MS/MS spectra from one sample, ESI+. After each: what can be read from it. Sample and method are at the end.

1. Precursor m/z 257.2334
72.0810:6[C4H10N+] 86.0965:11 95.0855:4[C7H11+] 109.1011:4[C8H13+] 114.1025:10[C5H12N3+] 115.0865:3[C5H11N2O+] 128.1181:11 129.1025:1 145.1447:2 197.2010:19[C12H25N2+] 198.1851:61[C12H24NO+] 215.2114:3[C12H27N2O+] 240.2070:42[C13H26N3O+] 257.2335:100[C13H29N4O+ (precursor)]
ID: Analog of 1-(4-aminobutyl)guanidine dodecanoic acid (CCCCCCCCCCCC(=O)NCCCCN=C(N)N); mass difference -56.0626, -C4H8. 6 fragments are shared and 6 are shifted. Ion C13H29N4O+, neutral C13H28N4O. Most simply C4H8 fewer (shorter chain), position undetermined. The scaffold is a hypothesis. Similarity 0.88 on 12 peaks. RT 3.2 min.

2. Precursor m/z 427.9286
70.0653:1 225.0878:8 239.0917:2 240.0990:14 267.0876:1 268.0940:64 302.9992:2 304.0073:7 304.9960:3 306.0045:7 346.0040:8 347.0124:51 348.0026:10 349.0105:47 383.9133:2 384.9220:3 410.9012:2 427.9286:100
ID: Not annotated. RT 2.5 min.

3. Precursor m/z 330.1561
72.0810:7[C4H10N+] 80.0495:3[C5H6N+] 85.0648:34[C5H9O+] 128.1180:6[C6H14N3+] 140.0816:8[C6H10N3O+] 157.1084:10[C6H13N4O+] 159.0764:3[C6H11N2O3+] 159.1604:8 172.0589:3 176.0819:3[C9H10N3O+] 183.0878:6[C7H11N4O2+] 187.0500:11[C10H7N2O2+] 193.0609:4[C9H9N2O3+] 217.0718:10[C10H9N4O2+] 229.0718:7[C11H9N4O2+] 243.0126:8 246.0984:27[C11H12N5O2+] 249.9704:4 250.9779:8 255.1240:5[C14H15N4O+] 260.0396:4 269.1031:5[C14H13N4O2+] 281.1030:28[C15H13N4O2+] 295.1185:10[C16H15N4O2+] 298.1296:47[C15H16N5O2+] 301.1285:3[C15H17N4O3+] 312.1452:13[C16H18N5O2+] 330.1557:100[C16H20N5O3+ (precursor)]
ID: C16H20N5O3+; most likely C16H19N5O3 as [M+H]+. No structure assigned. (p = 0.87). RT 2.5 min.

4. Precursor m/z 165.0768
68.0498:4[C4H6N+] 80.0496:30[C5H6N+] 82.0288:3 96.0555:55[C4H6N3+] 109.0634:6 120.0556:3 122.0711:100[C6H8N3+] 165.0771:28[C7H9N4O+ (precursor)]
ID: Ion formula C7H9N4O+; adduct and structure open. (p = 0.98). RT 2.9 min.

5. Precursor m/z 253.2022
67.0546:2 70.0654:4 72.0810:12[C4H10N+] 73.0398:1[C2H5N2O+] 81.0699:4 95.0854:20 97.0759:2 98.0600:4[C5H8NO+] 110.0712:3 114.1025:28[C5H12N3+] 115.0864:20[C5H11N2O+] 123.0802:14[C8H11O+] 152.1068:5[C9H14NO+] 193.1697:38[C12H21N2+] 194.1537:62[C12H20NO+] 211.1803:4[C12H23N2O+] 236.1756:38[C13H22N3O+] 237.2083:1 244.1968:2 253.2021:100[C13H25N4O+ (precursor)]
ID: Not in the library, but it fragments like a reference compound (C=CC(=O)NCCCCN=C(N)N) offset by +68.0626 = +C5H8. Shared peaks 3, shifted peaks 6. So [M+H]+ of C13H24N4O. Treat the relationship as a lead only. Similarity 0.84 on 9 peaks. RT 2.9 min.

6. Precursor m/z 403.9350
60.0560:3 68.0498:11[C4H6N+] 70.0654:3 86.0349:5 96.0443:7[C5H6NO+] 110.0711:2 126.0661:4 127.0977:4 136.0504:7[C6H6N3O+] 138.0660:100[C6H8N3O+] 153.0770:3 155.0926:49[C6H11N4O+] 181.0718:6[C7H9N4O2+] 403.9353:4[C11H12Br2N5O2+ (precursor)]
ID: C11H12Br2N5O2+; most likely C11H11Br2N5O2 as [M+H]+. No structure assigned. Likely class: Carboxylic acids and derivatives. (p = 0.94). RT 2.9 min.
Possible structures for C11H11Br2N5O2 [M+H]+ (probability): NC1=NC(=O)C(=CCCNC(=O)c2cc(Br)c(Br)[nH]2)N1: 17% | something else: 83%

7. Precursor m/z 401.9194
131.0601:3 184.0508:2 200.0689:3 201.0769:45[C10H9N4O+] 209.9788:3 227.0563:32 244.0827:23 277.9800:3 278.9878:7[C10H8BrN4O+] 279.9953:100[C10H9BrN4O+•] 293.9735:6 295.9768:2 305.9741:7 321.9928:2 323.0011:48[C11H10BrN5O2+•] 331.9029:2 342.8712:7[C10H5Br2N2O2+] 348.8809:2 358.9135:3 372.8936:4[C10H7Br2N4O2+] 384.8931:5[C11H7Br2N4O2+] 401.9192:37[C11H10Br2N5O2+ (precursor)]
ID: C11H10Br2N5O2+; most likely C11H9Br2N5O2 as [M+H]+. No structure assigned. (p = 0.99). RT 2.6 min.
Possible structures for C11H9Br2N5O2 [M+H]+ (probability): Nc1nc(O)c(C2=CCNC(=O)c3[nH]c(Br)c(Br)c32)[nH]1: 46% | something else: 54%

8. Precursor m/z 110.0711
56.0499:2[C3H6N+] 68.0498:12[C4H6N+] 69.0450:7[C3H5N2+] 83.0604:10[C4H7N2+] 93.0447:5[C5H5N2+] 110.0712:100[C5H8N3+ (precursor)]
ID: Ion formula C5H8N3+; adduct and structure open. (p = 1.00). RT 2.1 min.

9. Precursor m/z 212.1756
67.0546:3 70.0654:5[C4H8N+] 110.0960:3 152.1433:49[C10H18N+] 170.1538:100[C10H20NO+] 194.1652:3 212.1756:73[C11H22N3O+ (precursor)]
ID: C11H22N3O+; most likely C11H21N3O as [M+H]+. No structure assigned. (p = 0.82). RT 3.0 min.

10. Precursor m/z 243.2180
72.0809:11[C4H10N+] 95.0854:12[C7H11+] 97.0758:2 114.1024:27[C5H12N3+] 115.0864:9[C5H11N2O+] 142.1223:4[C8H16NO+] 182.8663:4 183.1853:22[C11H23N2+] 184.1693:65[C11H22NO+] 201.1956:3[C11H25N2O+] 226.1911:40[C12H24N3O+] 243.2177:100[C12H27N4O+ (precursor)]
ID: C12H27N4O+; most likely C12H26N4O as [M+H]+. No structure assigned. (p = 0.99). RT 2.7 min.

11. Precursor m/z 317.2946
67.0545:2[C5H7+] 69.0702:2 70.0654:3[C4H8N+] 79.0544:3[C6H7+] 81.0700:11[C6H9+] 93.0698:2[C7H9+] 94.0287:9 95.0854:3[C7H11+] 96.0807:10[C6H10N+] 98.0964:53[C6H12N+] 105.0698:1 107.0855:6[C8H11+] 109.1011:4[C8H13+] 110.0964:4[C7H12N+] 119.0853:2 121.1009:2 122.0711:4 147.1169:1 171.9389:3 177.0769:2 183.0764:1 187.0501:1 220.2059:47[C15H26N+] 246.0986:1 249.8493:1 251.8480:4 300.2689:3[C21H34N+] 317.2949:100[C21H37N2+ (precursor)]
ID: C21H37N2+; most likely C21H36N2 as [M+H]+. No structure assigned. (p = 0.92). RT 2.9 min.
Possible structures for C21H36N2 [M+H]+ (probability): CC1CCCN2C(CC3CCCN4CCCCCC34)C=CCC12: 17% | C1=CC(CCC2CCCCC2C2NC3CCCCC3N2)CCC1: 14% | something else: 69%

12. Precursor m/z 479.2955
70.0654:4 86.0965:9[C5H12N+] 110.0712:30[C5H8N3+] 116.0706:10[C5H10NO2+] 122.0711:2 138.0660:3 166.0610:29[C7H8N3O2+] 178.1336:14[C10H16N3+] 190.1335:2 223.1552:20[C11H19N4O+] 229.1544:7[C11H21N2O3+] 234.1235:29[C12H16N3O2+] 251.1501:100[C12H19N4O2+] 346.2241:5[C18H28N5O2+] 364.2340:47[C18H30N5O3+] 479.2974:3[C23H39N6O5+ (precursor)]
ID: C23H39N6O5+; most likely C23H38N6O5 as [M+H]+. No structure assigned. (p = 0.97). RT 2.6 min.
Possible structures for C23H38N6O5 [M+H]+ (probability): CC(C)CC(NC(=O)C(N)Cc1cnc[nH]1)C(=O)NC(CC(C)C)C(=O)N1CCCC1C(=O)O (in silico): 8% | CC(C)CC(N)C(=O)NC(Cc1cnc[nH]1)C(=O)NC(CC(C)C)C(=O)N1CCCC1C(=O)O (in silico): 5% | something else: 87%

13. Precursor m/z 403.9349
60.0560:10 68.0497:7[C4H6N+] 70.0655:8[C4H8N+] 96.0555:8[C4H6N3+] 100.0505:100[C3H6N3O+] 110.0711:6[C5H8N3+] 112.0504:21[C4H6N3O+] 120.0555:5[C6H6N3+] 134.0712:7[C7H8N3+] 136.0508:8[C6H6N3O+] 137.0814:6[C6H9N4+] 138.0661:38[C6H8N3O+] 153.0771:5[C6H9N4O+] 155.0925:9[C6H11N4O+] 175.0742:9 176.0817:6[C9H10N3O+] 245.0906:55 253.9923:15[C9H9BrN3O+] 275.8654:20[C7H4Br2NO+] 304.8916:16[C8H7Br2N2O+] 307.9899:5 316.8919:11[C9H7Br2N2O+] 324.0089:86[C11H11BrN5O2+] 333.8993:8 361.9135:13[C10H10Br2N3O2+] 374.8897:5 386.9084:15[C11H9Br2N4O2+] 403.9354:23[C11H12Br2N5O2+ (precursor)]
ID: C11H12Br2N5O2+; most likely C11H11Br2N5O2 as [M+H]+. No structure assigned. (p = 0.96). RT 2.4 min.
Possible structures for C11H11Br2N5O2 [M+H]+ (probability): NC1=NC(CC2CNC(=O)c3cc(Br)c(Br)n32)C(=O)N1: 18% | Nc1nc(O)c(C2CCNC(=O)c3[nH]c(Br)c(Br)c32)[nH]1: 11% | NC1=NC(C=CCNC(=O)c2cc(Br)c(Br)[nH]2)C(=O)N1: 3% | something else: 68%

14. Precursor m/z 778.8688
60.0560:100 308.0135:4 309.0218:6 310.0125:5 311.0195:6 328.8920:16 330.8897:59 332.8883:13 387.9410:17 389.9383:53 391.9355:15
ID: No confident match or formula. RT 2.6 min.

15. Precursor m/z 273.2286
72.0810:8[C4H10N+] 85.0285:4[C4H5O2+] 94.0287:7[C5H4NO+] 95.0320:3 97.0760:3[C5H9N2+] 97.1012:3[C7H13+] 98.0601:3[C5H8NO+] 113.1074:5[C6H13N2+] 114.0915:5[C6H12NO+] 114.1026:16[C5H12N3+] 115.0865:8[C5H11N2O+] 122.0712:6[C6H8N3+] 125.0960:3[C8H13O+] 140.0816:5[C6H10N3O+] 154.1227:2[C9H16NO+] 156.1131:9[C7H14N3O+] 173.1395:4[C7H17N4O+] 173.9373:2 195.1856:12[C12H23N2+] 196.1692:23[C12H22NO+] 213.1962:2[C12H25N2O+] 214.1801:17[C12H24NO2+] 231.2065:3[C12H27N2O2+] 238.1914:26[C13H24N3O+] 239.1753:2 255.2186:3[C13H27N4O+] 256.2018:3[C13H26N3O2+] 273.2284:100[C13H29N4O2+ (precursor)]
ID: C13H29N4O2+; most likely C13H28N4O2 as [M+H]+. No structure assigned. (p = 0.99). RT 2.5 min.
Possible structures for C13H28N4O2 [M+H]+ (probability): CCCCCC(O)CC(=O)NCCCCNC(=N)N (in silico): 18% | something else: 82%

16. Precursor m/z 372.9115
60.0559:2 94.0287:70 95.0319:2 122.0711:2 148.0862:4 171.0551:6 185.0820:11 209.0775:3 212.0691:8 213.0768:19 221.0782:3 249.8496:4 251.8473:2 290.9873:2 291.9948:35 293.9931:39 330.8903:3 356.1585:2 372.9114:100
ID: Not annotated. RT 3.0 min.

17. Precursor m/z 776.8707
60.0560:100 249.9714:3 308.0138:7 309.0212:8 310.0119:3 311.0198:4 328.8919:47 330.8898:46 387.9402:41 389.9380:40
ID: Unknown. RT 2.2 min.

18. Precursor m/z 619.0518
60.0560:3 80.0496:9[C5H6N+] 84.0557:9[C3H6N3+] 96.0555:10[C4H6N3+] 98.0712:9[C4H8N3+] 110.0712:9[C5H8N3+] 122.0711:100[C6H8N3+] 134.0710:4[C7H8N3+] 136.0868:4[C7H10N3+] 139.0975:6[C6H11N4+] 148.0867:81[C8H10N3+] 160.0867:15[C9H10N3+] 163.0979:3 165.1135:4[C8H13N4+] 177.1133:9 189.1130:3 201.1132:6[C11H13N4+] 214.1089:3 229.1195:5[C11H13N6+] 231.1353:8[C11H15N6+] 241.1190:3 243.1351:11[C12H15N6+] 248.1615:7[C11H18N7+] 260.1617:6[C12H18N7+] 277.1880:3 310.0298:7[C11H13BrN5O+] 419.0925:2 448.1202:7[C17H23BrN9O+]
ID: C22H25Br2N10O2+; most likely C22H24Br2N10O2 as [M+H]+. No structure assigned. (p = 0.99). RT 3.0 min.
Possible structures for C22H24Br2N10O2 [M+H]+ (probability): Sceptrin, N=c1[nH]cc(C2C(CNC(=O)c3cc(Br)c[nH]3)C(CNC(=O)c3cc(Br)c[nH]3)C2c2c[nH]c(=N)[nH]2)[nH]1: 39% | Ageliferin, Nc1nc(C2c3[nH]c(N)nc3CC(CNC(=O)c3cc(Br)c[nH]3)C2CNC(=O)c2cc(Br)c[nH]2)c[nH]1: 28% | Nc1ncc(C(CCNC(=O)c2cc(Br)c[nH]2)c2[nH]c(N)nc2C=CCNC(=O)c2cc(Br)c[nH]2)[nH]1: 9% | something else: 24%

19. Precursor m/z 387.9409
68.0497:3[C4H6N+] 80.0495:19[C5H6N+] 96.0554:3[C4H6N3+] 110.0711:12[C5H8N3+] 122.0710:100[C6H8N3+] 137.0819:3 139.0975:6[C6H11N4+]
ID: Neutral formula C11H11Br2N5O ([M+H]+); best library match Oroidin - CASMI2016 Category 1 - Challenge 7, SMILES N(CC=Cc1c[nH]c(N)n1)C(=O)c1cc(Br)c(Br)[nH]1. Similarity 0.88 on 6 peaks. RT 2.9 min.

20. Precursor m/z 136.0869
57.0452:4 80.0496:19[C5H6N+] 94.0651:100[C6H8N+] 136.0868:59[C7H10N3+ (precursor)]
ID: Ion formula C7H10N3+; adduct and structure open. (p = 0.99). RT 2.5 min.

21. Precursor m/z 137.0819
67.0545:3 68.0498:5[C4H6N+] 79.0543:1 81.0448:1 81.0700:3 83.0604:1 84.0556:1 93.0447:3[C5H5N2+] 95.0603:34[C5H7N2+] 95.0855:2 96.0443:2 96.0555:3[C4H6N3+] 96.0681:1 97.0634:2 108.0555:4[C5H6N3+] 109.0647:2 109.1012:6 110.0712:21[C5H8N3+] 119.0857:1 120.0555:38[C6H6N3+] 122.0723:6 135.0658:1 137.0820:100[C6H9N4+ (precursor)]
ID: Ion formula C6H9N4+; adduct and structure open. (p = 1.00). RT 3.0 min.

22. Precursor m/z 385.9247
185.0580:6 185.0822:5[C10H9N4+] 186.0661:30[C10H8N3O+] 200.0927:7[C10H10N5+] 201.0768:42[C10H9N4O+] 211.0616:3 226.0721:7 227.0801:4 228.0878:98 250.9693:3 262.9918:3 263.9765:83[C10H7BrN3O+] 264.0001:5 264.9837:2 277.9795:27[C10H7BrN4O+•] 305.9983:100[C11H9BrN5O+] 307.0061:60[C11H10BrN5O+•] 326.8766:14[C10H5Br2N2O+] 342.9185:5[C10H9Br2N4+] 343.9031:5[C10H8Br2N3O+] 356.8979:44[C10H7Br2N4O+] 368.8979:9[C11H7Br2N4O+] 374.9083:3 385.9245:69[C11H10Br2N5O+ (precursor)]
ID: C11H10Br2N5O+; most likely C11H9Br2N5O as [M+H]+. No structure assigned. (p = 0.99). RT 2.4 min.
Possible structures for C11H9Br2N5O [M+H]+ (probability): Stevensine, Nc1nc(C2=CCNC(=O)c3[nH]c(Br)c(Br)c32)c[nH]1: 17% | N=c1[nH]cc(C2=CCNC(=O)c3[nH]cc(Br)c32)n1Br: 7% | something else: 76%

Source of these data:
Source given for the study: environmental samples
Acquired on: Q Exactive
Method: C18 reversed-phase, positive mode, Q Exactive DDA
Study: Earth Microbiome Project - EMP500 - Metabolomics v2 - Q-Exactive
